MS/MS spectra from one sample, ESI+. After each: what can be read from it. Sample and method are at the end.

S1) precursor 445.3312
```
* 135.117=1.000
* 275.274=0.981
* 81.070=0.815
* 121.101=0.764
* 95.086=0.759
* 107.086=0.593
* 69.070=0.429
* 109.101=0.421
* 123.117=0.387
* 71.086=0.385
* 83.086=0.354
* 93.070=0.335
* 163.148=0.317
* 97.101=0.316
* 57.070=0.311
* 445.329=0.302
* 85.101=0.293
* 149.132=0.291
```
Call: The ion is C28H45O4+. RT 6.3 min.
Peaks: 57.070 C4H9+; 69.070 C5H9+; 71.086 C5H11+; 81.070 C6H9+; 83.086 C6H11+; 85.101 C6H13+; 93.070 C7H9+; 95.086 C7H11+; 97.101 C7H13+; 107.086 C8H11+; 109.101 C8H13+; 123.117 C9H15+; 135.117 C10H15+; 149.132 C11H17+; 163.148 C12H19+; 275.274 C20H35+; 445.329 C28H45O4+ precursor

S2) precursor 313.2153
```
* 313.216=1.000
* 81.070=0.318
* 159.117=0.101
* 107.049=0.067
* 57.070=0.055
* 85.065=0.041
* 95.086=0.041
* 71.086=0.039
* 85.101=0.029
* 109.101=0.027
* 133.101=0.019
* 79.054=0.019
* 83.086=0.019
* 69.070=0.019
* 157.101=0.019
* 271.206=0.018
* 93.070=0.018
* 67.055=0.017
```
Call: The ion is C21H29O2+. RT 6.4 min.
Peaks: 57.070 C4H9+; 67.055 C5H7+; 69.070 C5H9+; 71.086 C5H11+; 79.054 C6H7+; 81.070 C6H9+; 83.086 C6H11+; 85.065 C5H9O+; 85.101 C6H13+; 93.070 C7H9+; 95.086 C7H11+; 107.049 C7H7O+; 109.101 C8H13+; 133.101 C10H13+; 157.101 C12H13+; 159.117 C12H15+; 271.206 C19H27O+ loss of C2H2O; 313.216 C21H29O2+ precursor

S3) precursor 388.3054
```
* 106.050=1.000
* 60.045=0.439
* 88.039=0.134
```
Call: Likely formula C21H41NO5 ([M+H]+, ion C21H42NO5+). Class: Carboxylic acids and derivatives. RT 6.5 min.
Peaks: 60.045 C2H6NO+; 88.039 C3H6NO2+; 106.050 C3H8NO3+
Candidates for C21H41NO5 [M+H]+, with the chance of each: CCCCCCC(O)CCCCCCCCCCC(=O)NC(CO)C(=O)O (in silico), p=0.15; CCCCCCCCCCCCCCCC(O)CC(=O)NC(CO)C(=O)O (in silico), p=0.05; Mycestericin F, CCCCCCC(=O)CCCCCCCCCCC(O)C(N)(CO)C(=O)O, p=0.03; other, p=0.77

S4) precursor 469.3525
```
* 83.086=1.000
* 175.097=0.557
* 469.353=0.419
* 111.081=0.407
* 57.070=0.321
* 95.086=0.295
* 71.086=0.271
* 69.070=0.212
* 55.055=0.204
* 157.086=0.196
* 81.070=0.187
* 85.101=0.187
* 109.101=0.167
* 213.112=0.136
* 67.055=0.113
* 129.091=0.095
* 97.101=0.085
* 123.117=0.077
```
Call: Tentative composition C27H49O6+. RT 6.5 min.
Peaks: 55.055 C4H7+; 57.070 C4H9+; 67.055 C5H7+; 69.070 C5H9+; 71.086 C5H11+; 81.070 C6H9+; 83.086 C6H11+; 85.101 C6H13+; 95.086 C7H11+; 97.101 C7H13+; 109.101 C8H13+; 111.081 C7H11O+; 123.117 C9H15+; 129.091 C7H13O2+; 157.086 C8H13O3+; 175.097 C8H15O4+; 213.112 C11H17O4+; 469.353 C27H49O6+ precursor

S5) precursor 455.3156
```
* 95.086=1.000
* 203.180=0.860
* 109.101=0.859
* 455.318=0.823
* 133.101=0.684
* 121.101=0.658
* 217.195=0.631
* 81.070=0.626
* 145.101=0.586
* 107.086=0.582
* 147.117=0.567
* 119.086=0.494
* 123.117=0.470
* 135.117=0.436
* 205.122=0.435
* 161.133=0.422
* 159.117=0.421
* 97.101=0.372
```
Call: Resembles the [M+H-H2O]+ spectrum of 3-O-acetyl-11-hydroxy-beta-boswellic acid (CC(=O)OC1CCC2(C)C(CCC3(C)C2C(O)C=C2C4C(C)C(C)CCC4(C)CCC23C)C1(C)C(=O)O, m/z 497.3625); the precursor differs by -C3H6. Ion formula C29H43O4+. The formula is firmer than the structure. RT 6.3 min.
Peaks: 81.070 C6H9+; 95.086 C7H11+; 107.086 C8H11+; 109.101 C8H13+; 119.086 C9H11+; 123.117 C9H15+; 133.101 C10H13+; 135.117 C10H15+; 145.101 C11H13+; 147.117 C11H15+; 159.117 C12H15+; 161.133 C12H17+; 203.180 C15H23+; 217.195 C16H25+; 455.318 C29H43O4+ precursor

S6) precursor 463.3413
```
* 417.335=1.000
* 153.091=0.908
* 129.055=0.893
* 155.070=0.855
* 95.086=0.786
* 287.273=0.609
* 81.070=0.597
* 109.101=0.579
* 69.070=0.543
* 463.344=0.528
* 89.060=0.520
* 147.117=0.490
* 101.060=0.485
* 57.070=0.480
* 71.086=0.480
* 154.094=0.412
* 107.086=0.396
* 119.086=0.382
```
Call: The ion is C28H47O5+. RT 6.6 min.
Peaks: 57.070 C4H9+; 69.070 C5H9+; 71.086 C5H11+; 81.070 C6H9+; 95.086 C7H11+; 101.060 C5H9O2+; 107.086 C8H11+; 109.101 C8H13+; 119.086 C9H11+; 129.055 C6H9O3+; 147.117 C11H15+; 153.091 C9H13O2+; 155.070 C8H11O3+; 287.273 C21H35+; 417.335 C27H45O3+ loss of CH2O2; 463.344 C28H47O5+ precursor

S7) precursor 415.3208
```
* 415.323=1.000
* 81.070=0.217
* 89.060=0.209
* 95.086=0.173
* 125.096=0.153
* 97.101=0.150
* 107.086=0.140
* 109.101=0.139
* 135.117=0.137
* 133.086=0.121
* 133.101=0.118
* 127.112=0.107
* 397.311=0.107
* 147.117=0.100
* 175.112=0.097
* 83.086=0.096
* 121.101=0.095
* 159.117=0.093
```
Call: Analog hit: cholestan-6-oxo-3,5-diol (LMST01010126) | CC(C)CCCC(C)C1CCC2C3CC(=O)C4(O)CC(O)CCC4(C)C3CCC12C | [M+H-H2O]+ | delta +13.9793 | +O -H2. Ion formula C27H43O3+. The formula is firmer than the structure. RT 6.7 min.
Peaks: 81.070 C6H9+; 83.086 C6H11+; 95.086 C7H11+; 97.101 C7H13+; 107.086 C8H11+; 109.101 C8H13+; 133.101 C10H13+; 135.117 C10H15+; 147.117 C11H15+; 159.117 C12H15+; 175.112 C12H15O+; 397.311 C27H41O2+ loss of H2O; 415.323 C27H43O3+ precursor

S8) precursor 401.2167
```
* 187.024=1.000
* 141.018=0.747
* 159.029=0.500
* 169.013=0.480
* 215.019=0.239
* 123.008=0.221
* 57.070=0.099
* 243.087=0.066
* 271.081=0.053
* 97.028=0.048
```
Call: Likely formula C20H32O8 ([M+H]+, ion C20H33O8+). Class: Carboxylic acids and derivatives. RT 6.8 min.
Peaks: 57.070 C4H9+; 97.028 C5H5O2+; 141.018 C6H5O4+; 159.029 C6H7O5+; 169.013 C7H5O5+; 187.024 C7H7O6+; 215.019 C8H7O7+; 243.087 C11H15O6+; 271.081 C12H15O7+

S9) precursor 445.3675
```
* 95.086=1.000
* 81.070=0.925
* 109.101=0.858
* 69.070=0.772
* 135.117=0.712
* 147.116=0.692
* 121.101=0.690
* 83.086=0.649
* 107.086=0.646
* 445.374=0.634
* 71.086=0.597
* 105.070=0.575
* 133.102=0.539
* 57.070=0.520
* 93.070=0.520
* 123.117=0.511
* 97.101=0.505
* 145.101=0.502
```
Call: Unknown. RT 6.2 min.

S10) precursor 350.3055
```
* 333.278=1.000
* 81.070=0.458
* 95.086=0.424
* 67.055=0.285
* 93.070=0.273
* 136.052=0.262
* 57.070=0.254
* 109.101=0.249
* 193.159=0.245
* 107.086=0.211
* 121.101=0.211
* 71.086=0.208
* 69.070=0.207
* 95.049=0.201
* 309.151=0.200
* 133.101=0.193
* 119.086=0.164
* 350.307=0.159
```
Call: The ion is C22H40NO2+. RT 6.3 min.
Peaks: 57.070 C4H9+; 67.055 C5H7+; 69.070 C5H9+; 71.086 C5H11+; 81.070 C6H9+; 93.070 C7H9+; 95.049 C6H7O+; 95.086 C7H11+; 107.086 C8H11+; 109.101 C8H13+; 119.086 C9H11+; 133.101 C10H13+; 136.052 C8H8O2+•; 193.159 C13H21O+; 333.278 C22H37O2+ loss of NH3; 350.307 C22H40NO2+ precursor

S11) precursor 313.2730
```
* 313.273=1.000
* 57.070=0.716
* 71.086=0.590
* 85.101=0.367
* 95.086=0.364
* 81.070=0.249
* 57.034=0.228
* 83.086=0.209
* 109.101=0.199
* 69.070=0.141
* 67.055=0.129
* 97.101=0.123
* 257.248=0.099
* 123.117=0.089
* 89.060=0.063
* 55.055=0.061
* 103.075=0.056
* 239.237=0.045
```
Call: The ion is C19H37O3+. Class: Glycerolipids. RT 6.8 min.
Peaks: 55.055 C4H7+; 57.034 C3H5O+; 57.070 C4H9+; 67.055 C5H7+; 69.070 C5H9+; 71.086 C5H11+; 81.070 C6H9+; 83.086 C6H11+; 85.101 C6H13+; 95.086 C7H11+; 97.101 C7H13+; 103.075 C5H11O2+; 109.101 C8H13+; 123.117 C9H15+; 239.237 C16H31O+ loss of C3H6O2; 257.248 C16H33O2+ loss of C3H4O; 313.273 C19H37O3+ precursor

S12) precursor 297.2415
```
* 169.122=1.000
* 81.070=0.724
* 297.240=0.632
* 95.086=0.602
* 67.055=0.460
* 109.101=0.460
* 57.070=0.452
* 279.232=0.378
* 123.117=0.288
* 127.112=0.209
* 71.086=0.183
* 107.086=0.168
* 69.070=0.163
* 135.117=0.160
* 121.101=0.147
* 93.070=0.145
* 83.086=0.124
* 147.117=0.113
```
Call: Best formula C18H32O3 as [M+H]+; not identified further. RT 6.8 min.
Peaks: 57.070 C4H9+; 67.055 C5H7+; 69.070 C5H9+; 71.086 C5H11+; 81.070 C6H9+; 83.086 C6H11+; 93.070 C7H9+; 95.086 C7H11+; 107.086 C8H11+; 109.101 C8H13+; 123.117 C9H15+; 127.112 C8H15O+; 135.117 C10H15+; 147.117 C11H15+; 169.122 C10H17O2+; 279.232 C18H31O2+ loss of H2O; 297.240 C18H33O3+ precursor

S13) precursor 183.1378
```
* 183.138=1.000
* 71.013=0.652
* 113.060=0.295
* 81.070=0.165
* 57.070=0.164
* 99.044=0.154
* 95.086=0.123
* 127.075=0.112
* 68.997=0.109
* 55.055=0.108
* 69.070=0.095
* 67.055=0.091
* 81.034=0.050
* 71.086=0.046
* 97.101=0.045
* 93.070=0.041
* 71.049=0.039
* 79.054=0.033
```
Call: The ion is C11H19O2+. RT 6.9 min.
Peaks: 55.055 C4H7+; 57.070 C4H9+; 67.055 C5H7+; 68.997 C3HO2+; 69.070 C5H9+; 71.013 C3H3O2+; 71.049 C4H7O+; 71.086 C5H11+; 79.054 C6H7+; 81.034 C5H5O+; 81.070 C6H9+; 93.070 C7H9+ loss of C4H10O2; 95.086 C7H11+ loss of C4H8O2; 97.101 C7H13+ loss of C4H6O2; 99.044 C5H7O2+ loss of C6H12; 113.060 C6H9O2+ loss of C5H10; 127.075 C7H11O2+ loss of C4H8; 183.138 C11H19O2+ precursor

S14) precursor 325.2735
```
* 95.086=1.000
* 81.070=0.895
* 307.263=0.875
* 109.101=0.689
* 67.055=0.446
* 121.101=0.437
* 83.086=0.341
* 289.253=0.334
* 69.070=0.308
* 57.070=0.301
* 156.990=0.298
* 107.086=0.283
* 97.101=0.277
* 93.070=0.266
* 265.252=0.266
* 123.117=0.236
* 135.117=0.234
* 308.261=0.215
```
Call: The ion is C20H37O3+. RT 6.3 min.
Peaks: 57.070 C4H9+; 67.055 C5H7+; 69.070 C5H9+; 81.070 C6H9+; 83.086 C6H11+; 93.070 C7H9+; 95.086 C7H11+; 97.101 C7H13+; 107.086 C8H11+; 109.101 C8H13+; 123.117 C9H15+; 135.117 C10H15+; 265.252 C18H33O+ loss of C2H4O2; 289.253 C20H33O+ loss of 2 H2O; 307.263 C20H35O2+ loss of H2O

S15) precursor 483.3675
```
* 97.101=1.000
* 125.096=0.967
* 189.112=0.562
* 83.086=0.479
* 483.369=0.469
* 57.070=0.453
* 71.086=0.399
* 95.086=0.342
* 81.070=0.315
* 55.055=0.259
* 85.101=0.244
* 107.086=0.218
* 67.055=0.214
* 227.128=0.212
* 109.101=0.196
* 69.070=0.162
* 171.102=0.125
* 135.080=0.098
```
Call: Formula C28H50O6 ([M+H]+), rings plus double bonds: 4. No structure assigned. RT 6.7 min.
Peaks: 55.055 C4H7+; 57.070 C4H9+; 67.055 C5H7+; 69.070 C5H9+; 71.086 C5H11+; 81.070 C6H9+; 83.086 C6H11+; 85.101 C6H13+; 95.086 C7H11+; 97.101 C7H13+; 107.086 C8H11+; 109.101 C8H13+; 135.080 C9H11O+; 171.102 C9H15O3+; 189.112 C9H17O4+; 227.128 C12H19O4+; 483.369 C28H51O6+ precursor

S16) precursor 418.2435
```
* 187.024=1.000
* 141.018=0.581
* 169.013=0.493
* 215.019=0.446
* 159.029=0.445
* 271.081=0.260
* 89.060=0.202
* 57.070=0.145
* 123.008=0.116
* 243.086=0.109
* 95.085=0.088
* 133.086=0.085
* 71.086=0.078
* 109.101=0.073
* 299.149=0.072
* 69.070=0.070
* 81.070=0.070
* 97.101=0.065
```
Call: Likely formula C20H32O8 ([M+NH4]+, ion C20H36NO8+). Class: Carboxylic acids and derivatives. RT 6.8 min.
Peaks: 57.070 C4H9+; 69.070 C5H9+; 71.086 C5H11+; 81.070 C6H9+; 89.060 C4H9O2+; 95.085 C7H11+; 97.101 C7H13+; 109.101 C8H13+; 133.086 C6H13O3+; 141.018 C6H5O4+; 159.029 C6H7O5+; 169.013 C7H5O5+; 187.024 C7H7O6+; 215.019 C8H7O7+; 243.086 C11H15O6+; 299.149 C15H23O6+

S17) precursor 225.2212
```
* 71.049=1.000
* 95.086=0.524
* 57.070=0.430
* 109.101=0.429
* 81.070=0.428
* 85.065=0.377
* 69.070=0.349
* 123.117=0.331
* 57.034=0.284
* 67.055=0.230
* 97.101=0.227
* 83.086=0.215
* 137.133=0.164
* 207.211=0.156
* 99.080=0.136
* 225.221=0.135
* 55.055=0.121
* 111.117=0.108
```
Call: The ion is C15H29O+. RT 6.3 min.
Peaks: 55.055 C4H7+; 57.034 C3H5O+; 57.070 C4H9+; 67.055 C5H7+; 69.070 C5H9+; 71.049 C4H7O+; 81.070 C6H9+; 83.086 C6H11+; 85.065 C5H9O+; 95.086 C7H11+; 97.101 C7H13+; 99.080 C6H11O+; 109.101 C8H13+; 111.117 C8H15+; 123.117 C9H15+; 137.133 C10H17+ loss of C5H12O; 207.211 C15H27+ loss of H2O; 225.221 C15H29O+ precursor

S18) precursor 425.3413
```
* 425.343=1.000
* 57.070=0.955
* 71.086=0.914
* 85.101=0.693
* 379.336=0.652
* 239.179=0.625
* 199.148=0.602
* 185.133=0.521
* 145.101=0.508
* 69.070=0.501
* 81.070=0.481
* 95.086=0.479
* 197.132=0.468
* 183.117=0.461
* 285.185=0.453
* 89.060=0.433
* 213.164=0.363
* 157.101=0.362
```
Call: The ion is C29H45O2+. RT 6.7 min.
Peaks: 57.070 C4H9+; 69.070 C5H9+; 71.086 C5H11+; 81.070 C6H9+; 85.101 C6H13+; 95.086 C7H11+; 145.101 C11H13+; 157.101 C12H13+; 183.117 C14H15+; 185.133 C14H17+; 197.132 C15H17+; 199.148 C15H19+; 213.164 C16H21+; 239.179 C18H23+; 285.185 C19H25O2+; 379.336 C28H43+ loss of CH2O2; 425.343 C29H45O2+ precursor

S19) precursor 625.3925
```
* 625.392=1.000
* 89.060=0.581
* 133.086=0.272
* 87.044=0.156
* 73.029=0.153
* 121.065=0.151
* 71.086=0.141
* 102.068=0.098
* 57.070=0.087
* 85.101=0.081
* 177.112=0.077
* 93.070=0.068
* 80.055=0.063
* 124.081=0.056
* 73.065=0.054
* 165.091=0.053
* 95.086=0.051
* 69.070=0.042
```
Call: Likely formula C32H58O10 ([M+Na]+, ion C32H58NaO10+). This ion alone may not settle the call. RT 6.4 min.
Peaks: 57.070 C4H9+; 69.070 C5H9+; 71.086 C5H11+; 73.029 C3H5O2+; 73.065 C4H9O+; 85.101 C6H13+; 87.044 C4H7O2+; 89.060 C4H9O2+; 93.070 C7H9+; 95.086 C7H11+; 121.065 C8H9O+; 133.086 C6H13O3+; 165.091 C10H13O2+; 177.112 C8H17O4+; 625.392 C32H58NaO10+ precursor

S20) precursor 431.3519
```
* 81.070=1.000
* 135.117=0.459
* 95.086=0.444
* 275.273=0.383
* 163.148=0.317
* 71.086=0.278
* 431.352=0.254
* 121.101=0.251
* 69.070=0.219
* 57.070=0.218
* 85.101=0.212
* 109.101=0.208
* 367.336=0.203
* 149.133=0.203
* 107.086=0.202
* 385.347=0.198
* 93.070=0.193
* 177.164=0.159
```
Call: The ion is C28H47O3+. RT 6.9 min.
Peaks: 57.070 C4H9+; 69.070 C5H9+; 71.086 C5H11+; 81.070 C6H9+; 85.101 C6H13+; 93.070 C7H9+; 95.086 C7H11+; 107.086 C8H11+; 109.101 C8H13+; 135.117 C10H15+; 149.133 C11H17+; 163.148 C12H19+; 177.164 C13H21+; 275.273 C20H35+; 367.336 C27H43+ loss of CH2O2 + H2O; 385.347 C27H45O+ loss of CH2O2; 431.352 C28H47O3+ precursor

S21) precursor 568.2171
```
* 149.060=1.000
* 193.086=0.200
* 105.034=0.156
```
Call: Likely formula C30H30O10 ([M+NH4]+, ion C30H34NO10+). RT 6.5 min.
Peaks: 105.034 C7H5O+; 149.060 C9H9O2+; 193.086 C11H13O3+
Candidates for C30H30O10 [M+NH4]+, with the chance of each: O=C(OCCOCCOC(=O)c1ccccc1C(=O)OCCOCCOC(=O)c1ccccc1)c1ccccc1 (in silico), p=0.19; other, p=0.81

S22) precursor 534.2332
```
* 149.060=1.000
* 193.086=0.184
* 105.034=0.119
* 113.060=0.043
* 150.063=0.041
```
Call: Likely formula C27H32O10 ([M+NH4]+, ion C27H36NO10+). Class: Benzene and substituted derivatives. RT 6.2 min.
Peaks: 105.034 C7H5O+; 113.060 C6H9O2+; 149.060 C9H9O2+; 193.086 C11H13O3+
Candidates for C27H32O10 [M+NH4]+, with the chance of each: O=C(CCCC(=O)OCCOCCOC(=O)c1ccccc1)OCCOCCOC(=O)c1ccccc1 (in silico), p=0.20; other, p=0.80

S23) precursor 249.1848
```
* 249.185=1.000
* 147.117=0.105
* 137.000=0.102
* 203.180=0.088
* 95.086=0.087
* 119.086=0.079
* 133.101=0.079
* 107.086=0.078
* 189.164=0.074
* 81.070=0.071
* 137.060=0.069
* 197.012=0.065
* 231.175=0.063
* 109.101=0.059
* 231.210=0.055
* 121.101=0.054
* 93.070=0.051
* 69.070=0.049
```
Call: The ion is C16H25O2+. RT 6.2 min.
Peaks: 69.070 C5H9+; 81.070 C6H9+; 93.070 C7H9+; 95.086 C7H11+; 107.086 C8H11+; 109.101 C8H13+; 119.086 C9H11+; 133.101 C10H13+; 137.060 C8H9O2+; 147.117 C11H15+; 189.164 C14H21+ loss of C2H4O2; 203.180 C15H23+ loss of CH2O2; 231.175 C16H23O+ loss of H2O; 249.185 C16H25O2+ precursor

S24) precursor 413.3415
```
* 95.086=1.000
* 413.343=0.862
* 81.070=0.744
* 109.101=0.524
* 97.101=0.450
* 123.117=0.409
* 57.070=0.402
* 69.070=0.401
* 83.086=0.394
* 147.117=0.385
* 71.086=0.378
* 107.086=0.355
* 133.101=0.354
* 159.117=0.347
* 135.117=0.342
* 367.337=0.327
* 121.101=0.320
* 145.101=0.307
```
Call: Level 3: related to the [M+H-H2O]+ ion of 22R-hydroxycholesterol (LMST01010086), CC(C)CCC(O)C(C)C1CCC2C3CC=C4CC(O)CCC4(C)C3CCC12C, with +CO (+27.9949 Da). That gives C28H45O2+. The link is tentative. RT 6.8 min.
Peaks: 57.070 C4H9+; 69.070 C5H9+; 71.086 C5H11+; 81.070 C6H9+; 83.086 C6H11+; 95.086 C7H11+; 97.101 C7H13+; 107.086 C8H11+; 109.101 C8H13+; 123.117 C9H15+; 133.101 C10H13+; 135.117 C10H15+; 145.101 C11H13+; 147.117 C11H15+; 159.117 C12H15+; 367.337 C27H43+ loss of CH2O2; 413.343 C28H45O2+ precursor

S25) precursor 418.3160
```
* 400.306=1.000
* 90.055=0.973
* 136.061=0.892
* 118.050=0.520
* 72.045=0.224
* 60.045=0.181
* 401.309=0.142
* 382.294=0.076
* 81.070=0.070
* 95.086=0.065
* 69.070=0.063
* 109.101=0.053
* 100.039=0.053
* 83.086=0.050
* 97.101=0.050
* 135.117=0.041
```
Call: Likely formula C22H43NO6 ([M+H]+, ion C22H44NO6+). RT 6.4 min.
Peaks: 60.045 C2H6NO+; 69.070 C5H9+; 72.045 C3H6NO+; 81.070 C6H9+; 83.086 C6H11+; 90.055 C3H8NO2+; 95.086 C7H11+; 97.101 C7H13+; 100.039 C4H6NO2+; 109.101 C8H13+; 118.050 C4H8NO3+; 135.117 C10H15+; 136.061 C4H10NO4+; 382.294 C22H40NO4+ loss of 2 H2O; 400.306 C22H42NO5+ loss of H2O

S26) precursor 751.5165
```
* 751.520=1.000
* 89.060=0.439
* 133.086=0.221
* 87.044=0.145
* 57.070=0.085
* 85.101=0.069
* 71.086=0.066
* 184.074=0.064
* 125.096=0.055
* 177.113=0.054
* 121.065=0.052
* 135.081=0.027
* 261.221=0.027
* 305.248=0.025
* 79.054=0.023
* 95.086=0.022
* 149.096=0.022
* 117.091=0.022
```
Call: Likely formula C37H76O13 ([M+Na]+, ion C37H76NaO13+). Class: Organooxygen compounds. This ion alone may not settle the call. RT 6.9 min.
Peaks: 57.070 C4H9+; 71.086 C5H11+; 79.054 C6H7+; 85.101 C6H13+; 87.044 C4H7O2+; 89.060 C4H9O2+; 95.086 C7H11+; 117.091 C6H13O2+; 121.065 C8H9O+; 133.086 C6H13O3+; 135.081 C9H11O+; 149.096 C10H13O+; 184.074 C9H12O4+•; 261.221 C18H29O+; 305.248 C20H33O2+; 751.520 C37H76NaO13+ precursor

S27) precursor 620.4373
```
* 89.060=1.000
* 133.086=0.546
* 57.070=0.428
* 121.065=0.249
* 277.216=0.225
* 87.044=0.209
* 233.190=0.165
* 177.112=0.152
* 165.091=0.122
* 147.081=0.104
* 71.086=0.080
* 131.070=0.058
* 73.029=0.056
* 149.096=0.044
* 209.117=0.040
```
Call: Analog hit: Nonoxynol-9 | CCCCCCCCCc1ccc(OCCOCCOCCOCCOCCOCCOCCOCCOCCO)cc1 | [M+NH4]+ | delta -14.0157 | -CH2. That gives C32H58O10 ([M+NH4]+). Most simply one CH2 fewer (demethylated form or lower homolog), position undetermined. RT 6.4 min.
Peaks: 57.070 C4H9+; 71.086 C5H11+; 73.029 C3H5O2+; 87.044 C4H7O2+; 89.060 C4H9O2+; 121.065 C8H9O+; 131.070 C6H11O3+; 133.086 C6H13O3+; 147.081 C10H11O+; 149.096 C10H13O+; 165.091 C10H13O2+; 177.112 C8H17O4+; 209.117 C12H17O3+; 233.190 C16H25O+; 277.216 C18H29O2+

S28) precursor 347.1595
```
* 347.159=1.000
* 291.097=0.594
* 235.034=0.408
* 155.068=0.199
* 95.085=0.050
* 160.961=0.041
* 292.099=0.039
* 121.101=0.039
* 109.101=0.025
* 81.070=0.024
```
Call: Likely formula C14H29O6P ([M+Na]+, ion C14H29NaO6P+). RT 6.3 min.
Peaks: 81.070 C6H9+; 95.085 C7H11+; 109.101 C8H13+; 155.068 C6H12NaO3+; 160.961 C2H3NaO5P+; 235.034 C6H13NaO6P+; 291.097 C10H21NaO6P+ loss of C4H8; 347.159 C14H29NaO6P+ precursor
Candidates for C14H29O6P [M+Na]+, with the chance of each: CCCCOC(=O)COP(=O)(OCCCC)OCCCC (in silico), p=0.17; other, p=0.83

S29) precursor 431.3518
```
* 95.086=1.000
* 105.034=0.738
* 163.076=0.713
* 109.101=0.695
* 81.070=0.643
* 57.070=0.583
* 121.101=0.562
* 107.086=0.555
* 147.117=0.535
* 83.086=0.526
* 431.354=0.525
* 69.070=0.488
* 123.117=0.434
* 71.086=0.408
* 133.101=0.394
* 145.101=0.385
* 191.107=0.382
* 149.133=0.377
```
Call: The ion is C28H47O3+. RT 6.4 min.
Peaks: 57.070 C4H9+; 69.070 C5H9+; 71.086 C5H11+; 81.070 C6H9+; 83.086 C6H11+; 95.086 C7H11+; 105.034 C7H5O+; 107.086 C8H11+; 109.101 C8H13+; 123.117 C9H15+; 133.101 C10H13+; 145.101 C11H13+; 147.117 C11H15+; 149.133 C11H17+; 163.076 C10H11O2+; 191.107 C12H15O2+; 431.354 C28H47O3+ precursor

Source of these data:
MS platform: Q Exactive
Method: C18 RP-UHPLC Q Exactive positive
Run type: blank
Study: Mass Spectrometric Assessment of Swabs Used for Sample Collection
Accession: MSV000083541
